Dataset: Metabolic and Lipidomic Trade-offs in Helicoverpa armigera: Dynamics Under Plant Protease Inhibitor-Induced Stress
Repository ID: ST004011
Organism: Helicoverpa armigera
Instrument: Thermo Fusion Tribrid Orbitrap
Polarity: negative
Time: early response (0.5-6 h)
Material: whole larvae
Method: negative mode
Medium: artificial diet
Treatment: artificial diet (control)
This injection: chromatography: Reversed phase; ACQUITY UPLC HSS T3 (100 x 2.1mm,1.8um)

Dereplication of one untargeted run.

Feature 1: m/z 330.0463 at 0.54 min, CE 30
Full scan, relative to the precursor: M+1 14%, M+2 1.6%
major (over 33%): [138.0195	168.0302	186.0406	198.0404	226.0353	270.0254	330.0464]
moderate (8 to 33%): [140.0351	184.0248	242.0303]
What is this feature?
The ion is best explained as C12H12NO10-.
Annotated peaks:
330.0464 C12H12NO10- (precursor)
270.0254 C10H8NO8-
242.0303 C9H8NO7-
226.0353 C9H8NO6-
198.0404 C8H8NO5-
186.0406 C7H8NO5-
184.0248 C7H6NO5-
168.0302 C7H6NO4-
140.0351 C6H6NO3-
138.0195 C6H4NO3-

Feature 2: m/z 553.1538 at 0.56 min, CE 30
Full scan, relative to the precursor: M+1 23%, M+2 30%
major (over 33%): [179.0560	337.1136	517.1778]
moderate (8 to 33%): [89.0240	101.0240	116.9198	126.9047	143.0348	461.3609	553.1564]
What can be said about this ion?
Likely formula C19H34O16 ([M+Cl]-, ion C19H34ClO16-).
Annotated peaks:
553.1564 C19H34ClO16- (precursor)
517.1778 C19H33O16-
337.1136 C13H21O10-
179.0560 C6H11O6-
143.0348 C6H7O4-
101.0240 C4H5O3-
89.0240 C3H5O3-

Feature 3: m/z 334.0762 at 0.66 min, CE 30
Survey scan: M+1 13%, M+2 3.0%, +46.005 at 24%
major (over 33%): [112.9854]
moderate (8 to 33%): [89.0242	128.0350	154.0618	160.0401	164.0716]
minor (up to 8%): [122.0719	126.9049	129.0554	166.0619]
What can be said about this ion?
Composition C11H13N5NaO6-; not identified further. This ion alone may not settle the call.
Annotated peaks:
166.0619 C7H8N3O2-
164.0716 C9H10NO2-
160.0401 C9H6NO2-
154.0618 C6H8N3O2-
129.0554 C6H9O3-
128.0350 C5H6NO3-
122.0719 C6H8N3-
112.9854 C2H2NaO4-
89.0242 C3H5O3-

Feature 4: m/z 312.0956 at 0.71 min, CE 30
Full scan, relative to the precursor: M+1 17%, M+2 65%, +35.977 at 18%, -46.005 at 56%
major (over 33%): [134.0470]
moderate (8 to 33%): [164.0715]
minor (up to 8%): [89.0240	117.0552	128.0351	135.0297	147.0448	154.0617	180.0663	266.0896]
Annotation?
Composition C11H14N5O6-; not identified further.
Annotated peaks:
164.0715 C9H10NO2-
154.0617 C6H8N3O2-
134.0470 C5H4N5-
89.0240 C3H5O3-

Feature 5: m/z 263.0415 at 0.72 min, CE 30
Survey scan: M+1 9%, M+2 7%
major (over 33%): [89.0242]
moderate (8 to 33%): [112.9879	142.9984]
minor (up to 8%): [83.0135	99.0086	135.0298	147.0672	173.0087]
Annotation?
Composition C9H11O9-; not identified further.
Annotated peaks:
142.9984 C5H3O5-
135.0298 C4H7O5-
112.9879 C4HO4-
99.0086 C4H3O3-
89.0242 C3H5O3-
Structure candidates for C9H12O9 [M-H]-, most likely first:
CC(O)C(=O)OC(O)(CO)C1OC(=O)C(O)=C1O, p=0.07
CC(O)C(=O)OC1(CO)OC(=O)C(CO)OC1=O, p=0.07
not listed, p=0.86

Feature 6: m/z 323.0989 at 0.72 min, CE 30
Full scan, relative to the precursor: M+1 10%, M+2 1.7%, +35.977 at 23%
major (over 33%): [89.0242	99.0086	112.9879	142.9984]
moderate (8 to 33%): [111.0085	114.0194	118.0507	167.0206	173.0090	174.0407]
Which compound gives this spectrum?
Composition C12H19O10-; not identified further.
Annotated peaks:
173.0090 C6H5O6-
142.9984 C5H3O5-
112.9879 C4HO4-
111.0085 C5H3O3-
99.0086 C4H3O3-
89.0242 C3H5O3-

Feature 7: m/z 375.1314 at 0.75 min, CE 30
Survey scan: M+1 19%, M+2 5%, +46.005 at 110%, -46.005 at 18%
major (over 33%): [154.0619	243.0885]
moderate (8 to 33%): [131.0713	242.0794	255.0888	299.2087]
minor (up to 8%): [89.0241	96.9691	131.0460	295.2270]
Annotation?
Composition C17H19N4O6-; not identified further. Class: Pteridines and derivatives.
Annotated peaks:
255.0888 C13H11N4O2-
243.0885 C12H11N4O2-
154.0619 C6H8N3O2-
131.0713 C6H11O3-
131.0460 C4H7N2O3-
89.0241 C3H5O3-

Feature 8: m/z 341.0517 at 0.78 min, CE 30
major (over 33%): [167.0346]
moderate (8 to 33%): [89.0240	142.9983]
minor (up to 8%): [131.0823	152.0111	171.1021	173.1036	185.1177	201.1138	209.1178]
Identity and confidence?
Likely formula C14H14O10 ([M-H]-, ion C14H13O10-).
Annotated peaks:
167.0346 C8H7O4-
142.9983 C5H3O5-
89.0240 C3H5O3-

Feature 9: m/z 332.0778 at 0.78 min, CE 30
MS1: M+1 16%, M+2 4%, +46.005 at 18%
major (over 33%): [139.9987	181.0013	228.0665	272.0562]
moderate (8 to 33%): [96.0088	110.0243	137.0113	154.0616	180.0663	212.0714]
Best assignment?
Tentative composition C16H14NO7-.
Annotated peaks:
272.0562 C14H10NO5-
228.0665 C13H10NO3-
212.0714 C13H10NO2-
180.0663 C9H10NO3-
110.0243 C5H4NO2-
96.0088 C4H2NO2-

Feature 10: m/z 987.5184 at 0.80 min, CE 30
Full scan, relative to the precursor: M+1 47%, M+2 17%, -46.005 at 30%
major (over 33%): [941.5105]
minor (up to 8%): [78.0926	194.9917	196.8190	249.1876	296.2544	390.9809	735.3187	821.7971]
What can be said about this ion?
Composition C49H79O20-; not identified further.
Annotated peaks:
941.5105 C48H77O18-

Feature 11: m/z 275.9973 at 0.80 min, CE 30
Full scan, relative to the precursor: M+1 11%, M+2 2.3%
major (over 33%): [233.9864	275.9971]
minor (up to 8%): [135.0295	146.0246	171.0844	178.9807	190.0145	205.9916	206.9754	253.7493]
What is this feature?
Likely formula C12H7NO5S ([M-H]-, ion C12H6NO5S-).

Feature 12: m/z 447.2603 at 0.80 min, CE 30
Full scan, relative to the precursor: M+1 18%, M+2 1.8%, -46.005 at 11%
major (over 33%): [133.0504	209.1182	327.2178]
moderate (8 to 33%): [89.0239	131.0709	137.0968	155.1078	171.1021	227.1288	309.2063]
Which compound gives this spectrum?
Composition C22H39O9-; not identified further. Class: Fatty Acyls.
Annotated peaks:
327.2178 C18H31O5-
309.2063 C18H29O4-
227.1288 C12H19O4-
209.1182 C12H17O3-
171.1021 C9H15O3-
155.1078 C9H15O2-
137.0968 C9H13O-
133.0504 C5H9O4-
131.0709 C6H11O3-
89.0239 C3H5O3-

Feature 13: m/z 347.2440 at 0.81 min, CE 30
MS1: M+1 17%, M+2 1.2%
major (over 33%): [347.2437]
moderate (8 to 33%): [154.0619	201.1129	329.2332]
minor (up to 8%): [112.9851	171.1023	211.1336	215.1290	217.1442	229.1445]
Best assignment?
Likely formula C18H36O6 ([M-H]-, ion C18H35O6-). Class: Fatty Acyls.
Annotated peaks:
347.2437 C18H35O6- (precursor)
329.2332 C18H33O5-
229.1445 C12H21O4-
217.1442 C11H21O4-
215.1290 C11H19O4-
201.1129 C10H17O4-
171.1023 C9H15O3-
Structure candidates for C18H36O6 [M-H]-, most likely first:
9,10,12,13-Tetrahydroxyoctadecanoic acid, CCCCCC(O)C(O)CC(O)C(O)CCCCCCCC(=O)O, p=0.49
9,10,11,12-tetrahydroxyoctadecanoic acid, CCCCCCC(O)C(O)C(O)C(O)CCCCCCCC(=O)O, p=0.06
not listed, p=0.45

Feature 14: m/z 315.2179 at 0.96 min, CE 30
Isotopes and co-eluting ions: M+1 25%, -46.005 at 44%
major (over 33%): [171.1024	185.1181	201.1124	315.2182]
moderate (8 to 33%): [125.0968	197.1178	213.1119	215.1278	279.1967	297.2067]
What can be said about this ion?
Composition C17H31O5-; not identified further. Class: Fatty Acyls.
Annotated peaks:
315.2182 C17H31O5- (precursor)
297.2067 C17H29O4-
279.1967 C17H27O3-
215.1278 C11H19O4-
201.1124 C10H17O4-
197.1178 C11H17O3-
185.1181 C10H17O3-
171.1024 C9H15O3-
125.0968 C8H13O-

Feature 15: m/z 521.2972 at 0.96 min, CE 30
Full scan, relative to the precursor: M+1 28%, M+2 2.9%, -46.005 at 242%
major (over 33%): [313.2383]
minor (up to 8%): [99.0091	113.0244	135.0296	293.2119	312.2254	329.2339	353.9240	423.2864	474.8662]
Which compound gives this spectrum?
Composition C25H45O11-; not identified further. Class: Fatty Acyls.
Annotated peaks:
313.2383 C18H33O4-
135.0296 C4H7O5-

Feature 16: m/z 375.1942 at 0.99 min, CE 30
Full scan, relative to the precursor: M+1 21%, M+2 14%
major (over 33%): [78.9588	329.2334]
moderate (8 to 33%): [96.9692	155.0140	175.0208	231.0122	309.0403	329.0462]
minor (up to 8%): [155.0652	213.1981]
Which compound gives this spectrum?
Likely formula C18H33O6P ([M-H]-, ion C18H32O6P-).
Annotated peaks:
96.9692 H2O4P-
78.9588 O3P-

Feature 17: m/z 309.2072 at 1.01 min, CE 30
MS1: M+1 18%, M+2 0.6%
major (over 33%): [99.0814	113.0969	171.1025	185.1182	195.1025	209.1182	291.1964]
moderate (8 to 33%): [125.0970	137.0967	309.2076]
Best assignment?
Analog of PGB1 (CCCCCC(O)C=CC1=C(CCCCCCC(=O)O)C(=O)CC1); mass difference -26.0157, -C2H2. (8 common, 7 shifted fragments) That gives C18H30O4 ([M-H]-). The formula is firmer than the structure.
Annotated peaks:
309.2076 C18H29O4- (precursor)
291.1964 C18H27O3-
209.1182 C12H17O3-
195.1025 C11H15O3-
185.1182 C10H17O3-
171.1025 C9H15O3-
137.0967 C9H13O-
113.0969 C7H13O-

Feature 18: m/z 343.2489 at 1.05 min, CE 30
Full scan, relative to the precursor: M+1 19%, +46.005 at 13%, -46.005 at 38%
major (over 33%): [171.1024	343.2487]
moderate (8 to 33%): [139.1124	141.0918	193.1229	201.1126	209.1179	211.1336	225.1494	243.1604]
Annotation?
Composition C19H35O5-; not identified further. Class: Fatty Acyls.
Annotated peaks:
343.2487 C19H35O5- (precursor)
243.1604 C13H23O4-
225.1494 C13H21O3-
211.1336 C12H19O3-
201.1126 C10H17O4-
171.1024 C9H15O3-
141.0918 C8H13O2-
139.1124 C9H15O-

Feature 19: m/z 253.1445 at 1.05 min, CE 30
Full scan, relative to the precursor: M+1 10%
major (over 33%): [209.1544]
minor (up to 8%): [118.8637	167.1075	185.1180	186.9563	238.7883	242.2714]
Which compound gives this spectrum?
Likely formula C14H22O4 ([M-H]-, ion C14H21O4-).
Annotated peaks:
209.1544 C13H21O2-
185.1180 C10H17O3-
167.1075 C10H15O2-
Structure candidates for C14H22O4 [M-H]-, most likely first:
C=C1C(=O)OC(CCCCCCCC)C1C(=O)O, p=0.33
not listed, p=0.67

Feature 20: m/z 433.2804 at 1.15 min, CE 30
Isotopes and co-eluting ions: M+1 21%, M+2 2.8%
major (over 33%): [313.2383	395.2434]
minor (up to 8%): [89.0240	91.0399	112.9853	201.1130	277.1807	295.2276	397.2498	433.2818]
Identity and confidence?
Composition C22H41O8-; not identified further. Class: Fatty Acyls.
Annotated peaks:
433.2818 C22H41O8- (precursor)
313.2383 C18H33O4-

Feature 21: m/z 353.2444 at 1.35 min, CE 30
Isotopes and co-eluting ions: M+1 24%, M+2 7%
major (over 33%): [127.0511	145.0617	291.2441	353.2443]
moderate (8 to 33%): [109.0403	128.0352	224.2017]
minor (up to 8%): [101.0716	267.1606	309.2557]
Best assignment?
Composition C19H33N2O4-; not identified further. Class: Carboxylic acids and derivatives. May be an in-source fragment.
Annotated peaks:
353.2443 C19H33N2O4- (precursor)
309.2557 C18H33N2O2-
291.2441 C18H31N2O-
267.1606 C15H23O4-
224.2017 C14H26NO-
145.0617 C5H9N2O3-
128.0352 C5H6NO3-
127.0511 C5H7N2O2-
109.0403 C5H5N2O-
101.0716 C4H9N2O-

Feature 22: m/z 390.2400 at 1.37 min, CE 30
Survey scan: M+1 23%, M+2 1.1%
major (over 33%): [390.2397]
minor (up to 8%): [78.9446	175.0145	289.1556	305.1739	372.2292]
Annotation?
Composition C21H32N3O4-; not identified further.
Annotated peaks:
390.2397 C21H32N3O4- (precursor)
372.2292 C21H30N3O3-
305.1739 C16H23N3O3-•
289.1556 C16H21N2O3-

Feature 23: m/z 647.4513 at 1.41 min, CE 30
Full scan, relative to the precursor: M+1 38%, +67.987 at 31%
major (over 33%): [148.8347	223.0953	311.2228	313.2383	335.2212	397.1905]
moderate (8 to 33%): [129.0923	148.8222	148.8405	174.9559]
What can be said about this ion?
No annotation.

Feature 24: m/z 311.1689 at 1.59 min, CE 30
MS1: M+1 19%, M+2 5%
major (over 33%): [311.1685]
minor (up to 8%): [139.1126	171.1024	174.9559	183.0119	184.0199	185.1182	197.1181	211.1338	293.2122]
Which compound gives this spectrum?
Likely formula C17H28O3S ([M-H]-, ion C17H27O3S-). Class: Benzene and substituted derivatives.
Annotated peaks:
311.1685 C17H27O3S- (precursor)
211.1338 C12H19O3-
197.1181 C11H17O3-
185.1182 C10H17O3-
184.0199 C8H8O3S-•
183.0119 C8H7O3S-
171.1024 C9H15O3-
139.1126 C9H15O-
Structure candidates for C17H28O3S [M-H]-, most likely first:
4-undecan-2-ylbenzenesulfonic acid, CCCCCCCCCC(C)c1ccc(S(=O)(=O)O)cc1, p=0.08
4-undecan-3-ylbenzenesulfonic acid, CCCCCCCCC(CC)c1ccc(S(=O)(=O)O)cc1, p=0.06
not listed, p=0.86

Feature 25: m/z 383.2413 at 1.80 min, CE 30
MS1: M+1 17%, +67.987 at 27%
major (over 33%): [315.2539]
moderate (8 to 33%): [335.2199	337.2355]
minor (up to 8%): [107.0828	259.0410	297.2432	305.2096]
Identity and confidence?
Composition C19H36NaO6-; not identified further. Class: Fatty Acyls. This ion alone may not settle the call.
Annotated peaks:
337.2355 C18H34NaO4-
335.2199 C18H32NaO4-
315.2539 C18H35O4-
297.2432 C18H33O3-

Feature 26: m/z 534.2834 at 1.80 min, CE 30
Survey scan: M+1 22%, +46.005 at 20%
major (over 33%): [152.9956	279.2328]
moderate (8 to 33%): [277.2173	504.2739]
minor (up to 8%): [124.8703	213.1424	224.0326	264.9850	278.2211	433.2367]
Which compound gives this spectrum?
Composition C23H46NNaO9P-; not identified further. This ion alone may not settle the call.
Annotated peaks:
433.2367 C21H38O7P-
279.2328 C18H31O2-
277.2173 C18H29O2-

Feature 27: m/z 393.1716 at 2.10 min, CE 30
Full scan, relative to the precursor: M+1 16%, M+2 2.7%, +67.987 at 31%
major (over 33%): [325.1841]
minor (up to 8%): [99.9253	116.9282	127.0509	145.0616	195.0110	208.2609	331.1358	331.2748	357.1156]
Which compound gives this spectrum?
Likely formula C18H30O3S ([M-H+HCOONa]-, ion C19H30NaO5S-). Class: Benzene and substituted derivatives. This ion alone may not settle the call.
Annotated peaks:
325.1841 C18H29O3S-

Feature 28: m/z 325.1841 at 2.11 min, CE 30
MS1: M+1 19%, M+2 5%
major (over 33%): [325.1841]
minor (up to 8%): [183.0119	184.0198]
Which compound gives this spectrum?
Likely formula C18H30O3S ([M-H]-, ion C18H29O3S-). Class: Benzene and substituted derivatives.
Annotated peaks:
325.1841 C18H29O3S- (precursor)
184.0198 C8H8O3S-•
183.0119 C8H7O3S-
Structure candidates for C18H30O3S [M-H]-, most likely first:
4-dodecan-3-ylbenzenesulfonic acid, CCCCCCCCCC(CC)c1ccc(S(=O)(=O)O)cc1, p=0.17
4-dodecan-6-ylbenzenesulfonic acid, CCCCCCC(CCCCC)c1ccc(S(=O)(=O)O)cc1, p=0.12
4-dodecan-2-ylbenzenesulfonic acid, CCCCCCCCCCC(C)c1ccc(S(=O)(=O)O)cc1, p=0.06
Dodecylbenzenesulfonic acid, CCCCCCCCCCCCc1ccc(S(=O)(=O)O)cc1, p=0.05
not listed, p=0.60

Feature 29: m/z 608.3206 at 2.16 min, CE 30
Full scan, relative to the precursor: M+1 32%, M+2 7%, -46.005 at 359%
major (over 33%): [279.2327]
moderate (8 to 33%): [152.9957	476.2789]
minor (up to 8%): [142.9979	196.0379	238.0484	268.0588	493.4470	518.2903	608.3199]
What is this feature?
Composition C28H51NO11P-; not identified further. This ion alone may not settle the call.
Annotated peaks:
608.3199 C28H51NO11P- (precursor)
518.2903 C25H45NO8P-
476.2789 C23H43NO7P-
279.2327 C18H31O2-
268.0588 C8H15NO7P-
238.0484 C7H13NO6P-
196.0379 C5H11NO5P-
152.9957 C3H6O5P-

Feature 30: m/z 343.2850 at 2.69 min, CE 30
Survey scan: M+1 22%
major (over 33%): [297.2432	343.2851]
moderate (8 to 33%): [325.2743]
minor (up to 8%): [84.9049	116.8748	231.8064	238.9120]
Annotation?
Composition C20H39O4-; not identified further. Class: Fatty Acyls.
Annotated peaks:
343.2851 C20H39O4- (precursor)
325.2743 C20H37O3-
297.2432 C18H33O3-
Structure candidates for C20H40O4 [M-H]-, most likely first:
ethyl 10,18-dihydroxyoctadecanoate, CCOC(=O)CCCCCCCCC(O)CCCCCCCCO, p=0.12
10,20-Dihydroxyeicosanoic acid, O=C(O)CCCCCCCCC(O)CCCCCCCCCCO, p=0.06
ethyl 9,18-dihydroxyoctadecanoate, CCOC(=O)CCCCCCCC(O)CCCCCCCCCO, p=0.05
not listed, p=0.77

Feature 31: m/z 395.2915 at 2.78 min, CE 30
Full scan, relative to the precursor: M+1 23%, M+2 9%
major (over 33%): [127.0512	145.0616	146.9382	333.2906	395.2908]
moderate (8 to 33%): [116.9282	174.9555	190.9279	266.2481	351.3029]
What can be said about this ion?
Likely formula C22H40N2O4 ([M-H]-, ion C22H39N2O4-). Class: Carboxylic acids and derivatives.
Annotated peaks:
395.2908 C22H39N2O4- (precursor)
351.3029 C21H39N2O2-
333.2906 C21H37N2O-
266.2481 C17H32NO-
145.0616 C5H9N2O3-
127.0512 C5H7N2O2-

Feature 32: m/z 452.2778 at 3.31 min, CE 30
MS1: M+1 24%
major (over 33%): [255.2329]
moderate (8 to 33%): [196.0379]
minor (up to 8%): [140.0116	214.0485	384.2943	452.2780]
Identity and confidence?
Fragments are those of a lysophosphatidylethanolamine. Mass fits LPE 16:0, C21H44NO7P, as [M-H]-.
Annotated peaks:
452.2780 C21H43NO7P- (precursor)
255.2329 C16H31O2-
196.0379 C5H11NO5P-

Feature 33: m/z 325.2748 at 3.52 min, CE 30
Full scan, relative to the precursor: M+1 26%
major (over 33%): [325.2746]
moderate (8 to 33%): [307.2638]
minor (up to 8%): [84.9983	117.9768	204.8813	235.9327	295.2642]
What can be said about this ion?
Composition C20H37O3-; not identified further.
Annotated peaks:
325.2746 C20H37O3- (precursor)
307.2638 C20H35O2-
295.2642 C19H35O2-
Structure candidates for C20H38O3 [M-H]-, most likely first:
18-(oxiran-2-yl)octadecanoic acid, O=C(O)CCCCCCCCCCCCCCCCCC1CO1, p=0.20
not listed, p=0.80

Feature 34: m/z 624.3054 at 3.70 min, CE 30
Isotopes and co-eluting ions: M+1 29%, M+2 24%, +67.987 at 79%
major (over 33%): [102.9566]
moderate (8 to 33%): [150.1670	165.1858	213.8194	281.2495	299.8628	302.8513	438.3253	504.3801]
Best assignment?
Not annotated.

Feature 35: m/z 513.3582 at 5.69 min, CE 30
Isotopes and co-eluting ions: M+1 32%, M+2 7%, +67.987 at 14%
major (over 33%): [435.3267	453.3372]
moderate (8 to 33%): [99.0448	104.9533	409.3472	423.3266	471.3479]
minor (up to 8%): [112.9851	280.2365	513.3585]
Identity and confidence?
Tentative composition C32H49O5-.
Annotated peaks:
513.3585 C32H49O5- (precursor)
471.3479 C30H47O4-
453.3372 C30H45O3-
435.3267 C30H43O2-
423.3266 C29H43O2-
409.3472 C29H45O-
99.0448 C5H7O2-

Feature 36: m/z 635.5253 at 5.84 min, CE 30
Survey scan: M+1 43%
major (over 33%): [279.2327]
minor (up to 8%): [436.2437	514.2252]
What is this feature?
Composition C39H71O6-; not identified further. Class: Glycerolipids.
Annotated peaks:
279.2327 C18H31O2-

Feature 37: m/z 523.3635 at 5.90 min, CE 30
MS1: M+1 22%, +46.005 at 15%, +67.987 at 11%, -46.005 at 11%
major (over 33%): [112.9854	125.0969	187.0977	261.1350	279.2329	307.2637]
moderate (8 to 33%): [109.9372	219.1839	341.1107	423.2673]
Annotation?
Composition C30H51O7-; not identified further. Class: Glycerolipids.
Annotated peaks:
307.2637 C20H35O2-
279.2329 C18H31O2-
261.1350 C12H21O6-
187.0977 C9H15O4-
125.0969 C8H13O-

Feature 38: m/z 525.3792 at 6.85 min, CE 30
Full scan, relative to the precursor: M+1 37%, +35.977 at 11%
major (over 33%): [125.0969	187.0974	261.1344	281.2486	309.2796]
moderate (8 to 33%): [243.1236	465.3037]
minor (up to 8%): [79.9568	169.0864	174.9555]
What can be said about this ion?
Composition C30H53O7-; not identified further. Class: Glycerolipids.
Annotated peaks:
309.2796 C20H37O2-
281.2486 C18H33O2-
261.1344 C12H21O6-
243.1236 C12H19O5-
187.0974 C9H15O4-
169.0864 C9H13O3-
125.0969 C8H13O-
